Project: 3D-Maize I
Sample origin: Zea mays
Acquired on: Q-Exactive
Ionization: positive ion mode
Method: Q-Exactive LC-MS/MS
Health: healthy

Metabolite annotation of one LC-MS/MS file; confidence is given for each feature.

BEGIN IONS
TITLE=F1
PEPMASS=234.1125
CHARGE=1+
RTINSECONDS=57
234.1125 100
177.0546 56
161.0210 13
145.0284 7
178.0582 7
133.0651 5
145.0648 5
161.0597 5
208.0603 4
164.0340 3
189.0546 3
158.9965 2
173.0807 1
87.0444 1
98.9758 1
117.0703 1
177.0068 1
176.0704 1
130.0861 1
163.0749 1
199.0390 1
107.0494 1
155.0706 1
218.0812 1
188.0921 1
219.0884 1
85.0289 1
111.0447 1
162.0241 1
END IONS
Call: Composition C13H16NO3+; not identified further. Estimated probability 1.00.
Annotated peaks: 234.1125 C13H16NO3+ precursor | 189.0546 C11H9O3+ | 177.0546 C10H9O3+ | 164.0340 C8H6NO3+ | 161.0597 C10H9O2+ | 145.0648 C10H9O+ | 145.0284 C9H5O2+ | 133.0651 C9H9O+

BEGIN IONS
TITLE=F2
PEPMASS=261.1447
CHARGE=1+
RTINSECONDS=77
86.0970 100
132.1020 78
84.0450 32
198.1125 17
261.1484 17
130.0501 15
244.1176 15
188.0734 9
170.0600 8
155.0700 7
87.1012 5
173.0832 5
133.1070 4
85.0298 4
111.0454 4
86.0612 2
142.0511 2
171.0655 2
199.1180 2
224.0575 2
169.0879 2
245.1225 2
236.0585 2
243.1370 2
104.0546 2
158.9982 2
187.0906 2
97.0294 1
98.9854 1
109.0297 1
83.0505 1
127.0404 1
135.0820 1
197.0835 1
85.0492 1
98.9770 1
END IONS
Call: Neutral formula C11H20N2O5 ([M+H]+); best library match gamma-Glutamylleucine, SMILES CC(C)CC(NC(=O)CCC(N)C(=O)O)C(=O)O. Isomers are not excluded.
Annotated peaks: 244.1176 C11H18NO5+ | 198.1125 C10H16NO3+ | 142.0511 C6H8NO3+ | 132.1020 C6H14NO2+ | 130.0501 C5H8NO3+ | 86.0970 C5H12N+ | 86.0612 C4H8NO+ | 84.0450 C4H6NO+

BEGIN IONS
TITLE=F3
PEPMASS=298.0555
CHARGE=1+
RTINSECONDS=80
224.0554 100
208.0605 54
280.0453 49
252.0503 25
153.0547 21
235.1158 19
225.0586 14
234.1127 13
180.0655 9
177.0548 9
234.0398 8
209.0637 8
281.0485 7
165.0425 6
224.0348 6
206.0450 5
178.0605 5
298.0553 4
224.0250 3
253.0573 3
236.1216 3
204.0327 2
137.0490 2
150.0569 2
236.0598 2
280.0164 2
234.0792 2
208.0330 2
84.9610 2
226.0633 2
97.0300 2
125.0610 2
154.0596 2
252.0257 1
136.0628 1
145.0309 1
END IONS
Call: Composition C12H12NO8+; not identified further. Estimated probability 0.98.
Annotated peaks: 298.0553 C12H12NO8+ precursor | 280.0453 C12H10NO7+ | 252.0503 C11H10NO6+ | 234.0398 C11H8NO5+ | 224.0554 C10H10NO5+ | 208.0605 C10H10NO4+ | 206.0450 C10H8NO4+ | 180.0655 C9H10NO3+ | 177.0548 C10H9O3+ | 153.0547 C8H9O3+

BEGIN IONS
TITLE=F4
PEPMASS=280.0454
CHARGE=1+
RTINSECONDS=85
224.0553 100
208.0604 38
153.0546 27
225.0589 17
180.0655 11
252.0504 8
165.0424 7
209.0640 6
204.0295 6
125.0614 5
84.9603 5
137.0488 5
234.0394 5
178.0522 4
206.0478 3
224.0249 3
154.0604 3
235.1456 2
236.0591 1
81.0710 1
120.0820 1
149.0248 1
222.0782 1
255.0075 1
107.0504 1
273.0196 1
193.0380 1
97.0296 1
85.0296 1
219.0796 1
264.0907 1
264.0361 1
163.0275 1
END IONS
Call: Composition C12H10NO7+; not identified further. Another ion of the same compound would help confirm this. Estimated probability 0.96.
Annotated peaks: 252.0504 C11H10NO6+ | 234.0394 C11H8NO5+ | 224.0553 C10H10NO5+ | 208.0604 C10H10NO4+ | 204.0295 C10H6NO4+ | 180.0655 C9H10NO3+

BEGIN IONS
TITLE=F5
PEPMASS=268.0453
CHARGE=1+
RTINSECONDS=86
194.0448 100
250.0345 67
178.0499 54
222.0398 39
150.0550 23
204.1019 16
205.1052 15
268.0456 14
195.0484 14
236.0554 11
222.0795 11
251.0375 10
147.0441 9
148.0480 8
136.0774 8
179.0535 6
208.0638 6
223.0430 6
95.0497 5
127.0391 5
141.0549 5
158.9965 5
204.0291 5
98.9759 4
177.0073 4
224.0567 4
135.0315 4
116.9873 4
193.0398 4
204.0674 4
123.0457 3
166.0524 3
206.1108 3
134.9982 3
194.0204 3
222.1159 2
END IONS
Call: C11H10NO7+; most likely C11H9NO7 as [M+H]+. No structure assigned. Estimated probability 0.89.
Annotated peaks: 268.0456 C11H10NO7+ precursor | 250.0345 C11H8NO6+ | 224.0567 C10H10NO5+ | 222.0398 C10H8NO5+ | 204.0291 C10H6NO4+ | 194.0448 C9H8NO4+ | 178.0499 C9H8NO3+ | 150.0550 C8H8NO2+ | 147.0441 C9H7O2+ | 127.0391 C6H7O3+ | 95.0497 C6H7O+

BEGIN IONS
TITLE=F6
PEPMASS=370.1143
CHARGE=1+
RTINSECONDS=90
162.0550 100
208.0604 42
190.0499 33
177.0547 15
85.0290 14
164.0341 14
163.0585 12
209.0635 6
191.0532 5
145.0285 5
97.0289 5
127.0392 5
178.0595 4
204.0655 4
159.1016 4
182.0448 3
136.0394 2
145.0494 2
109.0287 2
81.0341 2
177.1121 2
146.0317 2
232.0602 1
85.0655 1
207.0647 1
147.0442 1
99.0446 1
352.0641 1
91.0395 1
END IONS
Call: C16H20NO9+; most likely C16H19NO9 as [M+H]+. No structure assigned. Estimated probability 0.98.
Candidates for C16H19NO9 [M+H]+, with the chance of each: 7-hydroxy-2-oxindole-3-acetic acid beta-glucoside, O=C(O)CC1C(=O)Nc2c(OC3OC(CO)C(O)C(O)C3O)cccc21, p=0.15 | not listed, p=0.85
Annotated peaks: 208.0604 C10H10NO4+ | 204.0655 C11H10NO3+ | 190.0499 C10H8NO3+ | 177.0547 C10H9O3+ | 164.0341 C8H6NO3+ | 162.0550 C9H8NO2+ | 159.1016 C8H15O3+ | 145.0285 C9H5O2+ | 127.0392 C6H7O3+ | 97.0289 C5H5O2+ | 85.0290 C4H5O2+

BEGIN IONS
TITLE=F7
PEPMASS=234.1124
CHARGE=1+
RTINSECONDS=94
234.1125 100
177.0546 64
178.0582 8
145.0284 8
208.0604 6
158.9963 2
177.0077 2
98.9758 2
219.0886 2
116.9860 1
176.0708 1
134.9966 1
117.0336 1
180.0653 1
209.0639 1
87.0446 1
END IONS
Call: Composition C13H16NO3+; not identified further. Estimated probability 1.00.
Annotated peaks: 234.1125 C13H16NO3+ precursor | 177.0546 C10H9O3+ | 145.0284 C9H5O2+

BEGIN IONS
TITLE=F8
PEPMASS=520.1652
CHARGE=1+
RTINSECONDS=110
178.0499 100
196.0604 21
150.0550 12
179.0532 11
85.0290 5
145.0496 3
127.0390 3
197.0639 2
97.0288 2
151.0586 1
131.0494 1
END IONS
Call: Composition C21H30NO14+; not identified further. Estimated probability 1.00.
Annotated peaks: 196.0604 C9H10NO4+ | 178.0499 C9H8NO3+ | 150.0550 C8H8NO2+ | 85.0290 C4H5O2+

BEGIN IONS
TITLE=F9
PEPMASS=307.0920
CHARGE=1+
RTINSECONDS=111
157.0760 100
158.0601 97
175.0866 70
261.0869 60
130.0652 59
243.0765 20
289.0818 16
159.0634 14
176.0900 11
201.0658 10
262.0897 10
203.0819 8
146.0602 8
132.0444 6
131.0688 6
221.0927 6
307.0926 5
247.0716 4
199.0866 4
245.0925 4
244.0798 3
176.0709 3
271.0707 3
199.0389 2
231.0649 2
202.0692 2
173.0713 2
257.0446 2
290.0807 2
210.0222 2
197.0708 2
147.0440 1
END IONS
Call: C14H15N2O6+; most likely C14H14N2O6 as [M+H]+. No structure assigned. Estimated probability 0.98.
Annotated peaks: 307.0926 C14H15N2O6+ precursor | 289.0818 C14H13N2O5+ | 261.0869 C13H13N2O4+ | 247.0716 C12H11N2O4+ | 243.0765 C13H11N2O3+ | 221.0927 C11H13N2O3+ | 203.0819 C11H11N2O2+ | 201.0658 C11H9N2O2+ | 175.0866 C10H11N2O+ | 158.0601 C10H8NO+ | 157.0760 C10H9N2+ | 146.0602 C9H8NO+ | 132.0444 C8H6NO+ | 130.0652 C9H8N+

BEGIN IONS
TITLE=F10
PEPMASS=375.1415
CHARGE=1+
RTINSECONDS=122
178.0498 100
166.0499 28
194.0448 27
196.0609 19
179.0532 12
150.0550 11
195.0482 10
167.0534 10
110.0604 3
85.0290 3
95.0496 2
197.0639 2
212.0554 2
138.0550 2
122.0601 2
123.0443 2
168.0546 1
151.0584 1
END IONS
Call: C15H23N2O9+; most likely C15H19NO9 as [M+NH4]+. No structure assigned. Estimated probability 0.96.
Candidates for C15H19NO9 [M+NH4]+, with the chance of each: HMBOA + O-Hex, COc1ccc2c(c1)OC(OC1OC(CO)C(O)C(O)C1O)C(=O)N2, p=0.40 | COc1ccc2c(c1)OC(C1OC(CO)C(O)C(O)C1O)C(=O)N2O, p=0.03 | not listed, p=0.57
Annotated peaks: 196.0609 C9H10NO4+ | 194.0448 C9H8NO4+ | 178.0498 C9H8NO3+ | 166.0499 C8H8NO3+ | 150.0550 C8H8NO2+

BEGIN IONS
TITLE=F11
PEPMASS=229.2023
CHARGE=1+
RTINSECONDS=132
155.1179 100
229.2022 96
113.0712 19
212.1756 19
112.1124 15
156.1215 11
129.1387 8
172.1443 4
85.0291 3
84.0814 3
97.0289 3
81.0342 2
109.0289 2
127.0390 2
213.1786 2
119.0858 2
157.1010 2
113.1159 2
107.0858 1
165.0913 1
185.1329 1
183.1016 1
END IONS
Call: Composition C11H25N4O+; not identified further. Estimated probability 0.99.
Annotated peaks: 229.2022 C11H25N4O+ precursor | 212.1756 C11H22N3O+ | 155.1179 C8H15N2O+ | 129.1387 C7H17N2+ | 113.0712 C5H9N2O+ | 112.1124 C7H14N+

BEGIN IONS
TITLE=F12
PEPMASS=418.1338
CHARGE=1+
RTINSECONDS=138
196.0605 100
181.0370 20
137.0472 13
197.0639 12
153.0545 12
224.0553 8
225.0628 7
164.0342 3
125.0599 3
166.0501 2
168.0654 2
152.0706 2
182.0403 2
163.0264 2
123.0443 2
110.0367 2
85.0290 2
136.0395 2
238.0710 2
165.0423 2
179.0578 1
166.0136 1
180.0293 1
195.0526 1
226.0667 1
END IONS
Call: C17H24NO11+; most likely C17H23NO11 as [M+H]+. No structure assigned. Estimated probability 0.99.
Candidates for C17H23NO11 [M+H]+, with the chance of each: HDM2BOA-glucoside, COc1ccc2c(c1OC)OC(OC1OC(CO)C(O)C(O)C1O)C(=O)N2OC, p=0.44 | not listed, p=0.56
Annotated peaks: 224.0553 C10H10NO5+ | 196.0605 C9H10NO4+ | 181.0370 C8H7NO4+• | 153.0545 C8H9O3+ | 137.0472 C7H7NO2+•

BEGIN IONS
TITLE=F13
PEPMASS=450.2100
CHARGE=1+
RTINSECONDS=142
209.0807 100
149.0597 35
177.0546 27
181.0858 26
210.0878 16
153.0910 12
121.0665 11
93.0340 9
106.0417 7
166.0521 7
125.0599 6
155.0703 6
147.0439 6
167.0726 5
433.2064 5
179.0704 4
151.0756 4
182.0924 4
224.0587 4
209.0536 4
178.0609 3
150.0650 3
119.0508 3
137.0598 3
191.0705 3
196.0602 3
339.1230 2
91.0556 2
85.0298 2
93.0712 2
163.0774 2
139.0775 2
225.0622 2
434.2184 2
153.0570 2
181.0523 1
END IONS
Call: C23H32NO8+; most likely C23H28O8 as [M+NH4]+. No structure assigned. Estimated probability 0.95.
Annotated peaks: 209.0807 C11H13O4+ | 181.0858 C10H13O3+ | 179.0704 C10H11O3+ | 177.0546 C10H9O3+ | 155.0703 C8H11O3+ | 153.0910 C9H13O2+ | 149.0597 C9H9O2+ | 147.0439 C9H7O2+ | 125.0599 C7H9O2+ | 93.0340 C6H5O+

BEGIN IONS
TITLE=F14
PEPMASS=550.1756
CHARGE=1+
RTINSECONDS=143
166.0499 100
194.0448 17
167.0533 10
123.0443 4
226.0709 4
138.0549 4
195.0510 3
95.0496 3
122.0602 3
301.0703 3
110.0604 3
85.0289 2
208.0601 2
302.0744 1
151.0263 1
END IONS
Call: Composition C22H32NO15+; not identified further. Estimated probability 0.99.
Annotated peaks: 194.0448 C9H8NO4+ | 166.0499 C8H8NO3+ | 123.0443 C7H7O2+

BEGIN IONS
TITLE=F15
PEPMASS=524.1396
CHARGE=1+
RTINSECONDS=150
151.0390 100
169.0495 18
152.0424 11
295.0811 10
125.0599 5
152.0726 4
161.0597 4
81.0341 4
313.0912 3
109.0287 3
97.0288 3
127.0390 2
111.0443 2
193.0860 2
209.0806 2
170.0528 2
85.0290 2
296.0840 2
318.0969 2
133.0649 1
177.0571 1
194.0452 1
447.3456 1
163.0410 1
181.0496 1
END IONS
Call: Composition C23H26NO13+; not identified further. Estimated probability 0.99.
Annotated peaks: 295.0811 C14H15O7+ | 169.0495 C8H9O4+ | 161.0597 C10H9O2+ | 151.0390 C8H7O3+ | 125.0599 C7H9O2+

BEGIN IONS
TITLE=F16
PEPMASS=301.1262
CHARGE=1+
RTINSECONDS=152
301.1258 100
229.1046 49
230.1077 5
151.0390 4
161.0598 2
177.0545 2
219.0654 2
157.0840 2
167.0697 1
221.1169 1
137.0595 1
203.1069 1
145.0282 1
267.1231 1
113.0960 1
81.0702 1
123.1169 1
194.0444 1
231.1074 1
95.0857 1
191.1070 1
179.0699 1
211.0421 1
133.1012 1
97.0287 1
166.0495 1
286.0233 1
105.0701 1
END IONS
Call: C12H22NaO7+; most likely C12H22O7 as [M+Na]+. No structure assigned. Estimated probability 0.92.
Annotated peaks: 301.1258 C12H22NaO7+ precursor | 229.1046 C9H18NaO5+ | 161.0598 C10H9O2+ | 151.0390 C8H7O3+

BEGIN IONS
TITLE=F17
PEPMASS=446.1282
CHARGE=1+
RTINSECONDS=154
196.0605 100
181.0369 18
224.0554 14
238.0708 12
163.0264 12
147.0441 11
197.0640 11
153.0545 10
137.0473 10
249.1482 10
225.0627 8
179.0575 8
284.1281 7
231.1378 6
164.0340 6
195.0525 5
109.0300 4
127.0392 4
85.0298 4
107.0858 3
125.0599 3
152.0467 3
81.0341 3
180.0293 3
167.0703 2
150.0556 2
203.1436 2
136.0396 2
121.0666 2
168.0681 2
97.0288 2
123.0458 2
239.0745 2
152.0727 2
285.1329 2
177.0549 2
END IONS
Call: C18H24NO12+; most likely C18H23NO12 as [M+H]+. No structure assigned. Estimated probability 0.90.
Annotated peaks: 249.1482 C15H21O3+ | 238.0708 C11H12NO5+ | 231.1378 C15H19O2+ | 224.0554 C10H10NO5+ | 196.0605 C9H10NO4+ | 181.0369 C8H7NO4+• | 164.0340 C8H6NO3+ | 163.0264 C8H5NO3+• | 153.0545 C8H9O3+ | 147.0441 C9H7O2+ | 127.0392 C6H7O3+

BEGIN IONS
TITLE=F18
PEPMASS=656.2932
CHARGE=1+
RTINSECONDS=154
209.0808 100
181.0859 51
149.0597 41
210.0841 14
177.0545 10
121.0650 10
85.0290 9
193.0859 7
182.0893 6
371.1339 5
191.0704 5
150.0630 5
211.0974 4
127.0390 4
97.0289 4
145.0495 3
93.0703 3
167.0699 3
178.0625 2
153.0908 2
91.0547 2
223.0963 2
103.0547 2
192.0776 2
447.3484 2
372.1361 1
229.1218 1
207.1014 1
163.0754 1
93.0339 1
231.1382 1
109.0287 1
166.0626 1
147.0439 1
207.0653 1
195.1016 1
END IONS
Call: C31H46NO14+; most likely C31H42O14 as [M+NH4]+. No structure assigned. Estimated probability 0.99.
Annotated peaks: 371.1339 C17H23O9+ | 211.0974 C11H15O4+ | 209.0808 C11H13O4+ | 193.0859 C11H13O3+ | 191.0704 C11H11O3+ | 181.0859 C10H13O3+ | 177.0545 C10H9O3+ | 149.0597 C9H9O2+ | 121.0650 C8H9O+ | 85.0290 C4H5O2+
